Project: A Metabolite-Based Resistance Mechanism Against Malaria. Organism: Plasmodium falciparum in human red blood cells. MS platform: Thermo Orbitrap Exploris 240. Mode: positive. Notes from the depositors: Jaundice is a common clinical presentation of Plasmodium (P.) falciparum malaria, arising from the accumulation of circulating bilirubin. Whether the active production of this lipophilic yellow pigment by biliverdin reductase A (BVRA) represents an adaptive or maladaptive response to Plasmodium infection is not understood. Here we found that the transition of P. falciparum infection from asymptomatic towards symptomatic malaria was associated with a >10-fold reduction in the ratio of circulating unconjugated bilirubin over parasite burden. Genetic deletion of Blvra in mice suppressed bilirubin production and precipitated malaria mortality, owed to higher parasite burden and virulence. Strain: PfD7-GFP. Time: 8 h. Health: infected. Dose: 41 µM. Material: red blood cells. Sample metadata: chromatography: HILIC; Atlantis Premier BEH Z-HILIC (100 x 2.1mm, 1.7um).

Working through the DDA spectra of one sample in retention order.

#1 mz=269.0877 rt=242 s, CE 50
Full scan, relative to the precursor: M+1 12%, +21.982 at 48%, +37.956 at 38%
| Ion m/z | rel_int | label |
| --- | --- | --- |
| 81.923 | 0.16 |  |
| 114.981 | 0.13 |  |
| 122.970 | 0.14 |  |
| 137.046 | 1.00 | C5H5N4O+ |
Which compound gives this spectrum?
Ion formula C10H13N4O5+; adduct and structure open.
Candidates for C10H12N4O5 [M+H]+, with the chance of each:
  37% Inosine, O=c1nc[nH]c2c1ncn2C1OC(CO)C(O)C1O
  9% Allopurinol riboside, OCC1OC(n2ncc3c(O)ncnc32)C(O)C1O
  54% something else

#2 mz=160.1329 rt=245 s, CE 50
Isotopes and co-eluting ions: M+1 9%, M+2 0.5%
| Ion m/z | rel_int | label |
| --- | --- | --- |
| 43.018 | 0.03 | C2H3O+ |
| 55.054 | 0.50 | C4H7+ |
| 59.049 | 0.10 | C3H7O+ |
| 60.081 | 0.46 | C3H10N+ |
| 83.049 | 0.11 | C5H7O+ loss of C3H11NO |
| 101.060 | 0.49 | C5H9O2+ loss of C3H9N |
| 160.133 | 1.00 | C8H18NO2+ precursor |
What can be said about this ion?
Ion formula C8H18NO2+; adduct and structure open.

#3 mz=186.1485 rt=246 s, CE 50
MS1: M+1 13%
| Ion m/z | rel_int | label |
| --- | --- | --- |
| 57.070 | 0.22 | C4H9+ |
| 58.065 | 0.26 | C3H8N+ |
| 78.923 | 0.09 |  |
| 100.967 | 0.12 |  |
| 145.938 | 0.10 |  |
| 183.197 | 0.11 |  |
| 186.149 | 1.00 | C10H20NO2+ precursor |
Annotation?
Ion formula C10H20NO2+; adduct and structure open.

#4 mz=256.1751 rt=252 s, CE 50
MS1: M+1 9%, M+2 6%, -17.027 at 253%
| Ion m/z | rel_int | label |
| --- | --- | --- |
| 54.913 | 0.64 |  |
| 89.060 | 1.00 | C4H9O2+ |
| 175.156 | 0.57 |  |
| 209.805 | 0.55 |  |
Best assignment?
Ion formula C10H26NO6+; adduct and structure open. Another ion of the same compound would help confirm this.

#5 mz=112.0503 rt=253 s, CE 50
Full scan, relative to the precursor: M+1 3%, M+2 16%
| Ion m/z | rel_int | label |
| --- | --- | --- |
| 69.045 | 0.05 | C3H5N2+ loss of HNCO |
| 95.024 | 0.14 | C4H3N2O+ loss of NH3 |
| 112.050 | 1.00 | C4H6N3O+ precursor |
What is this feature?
Ion formula C4H6N3O+; adduct and structure open. Possibly formed in the source.

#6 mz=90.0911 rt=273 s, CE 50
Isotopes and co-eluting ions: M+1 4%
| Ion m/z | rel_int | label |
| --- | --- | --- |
| 42.034 | 0.04 |  |
| 44.049 | 0.23 | C2H6N+ loss of C2H6O |
| 45.033 | 0.08 | C2H5O+ loss of C2H7N |
| 46.065 | 0.04 | C2H8N+ loss of C2H4O |
| 70.065 | 0.06 |  |
| 72.081 | 1.00 | C4H10N+ loss of H2O |
| 90.091 | 0.98 | C4H12NO+ precursor |
Which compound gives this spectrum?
Likely formula C4H11NO ([M+H]+, ion C4H12NO+).
Candidates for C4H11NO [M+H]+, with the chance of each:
  40% Dimethylethanolamine, CN(C)CCO
  9% 4-Amino-1-butanol, NCCCCO
  4% 3-aminobutan-2-ol, CC(N)C(C)O
  47% something else

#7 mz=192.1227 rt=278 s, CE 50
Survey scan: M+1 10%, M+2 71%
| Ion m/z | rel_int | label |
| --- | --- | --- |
| 45.033 | 0.28 | C2H5O+ |
| 60.081 | 0.34 | C3H10N+ |
| 146.117 | 0.17 | C7H16NO2+ loss of CH2O2 |
| 192.122 | 1.00 | C8H18NO4+ precursor |
Best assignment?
Ion formula C8H18NO4+; adduct and structure open.

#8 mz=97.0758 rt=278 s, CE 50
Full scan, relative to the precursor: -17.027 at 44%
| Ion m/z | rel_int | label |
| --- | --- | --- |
| 69.045 | 0.07 | C3H5N2+ loss of C2H4 |
| 70.065 | 0.09 | C4H8N+ loss of HCN |
| 97.076 | 1.00 | C5H9N2+ precursor |
Best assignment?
Ion formula C5H9N2+; adduct and structure open.
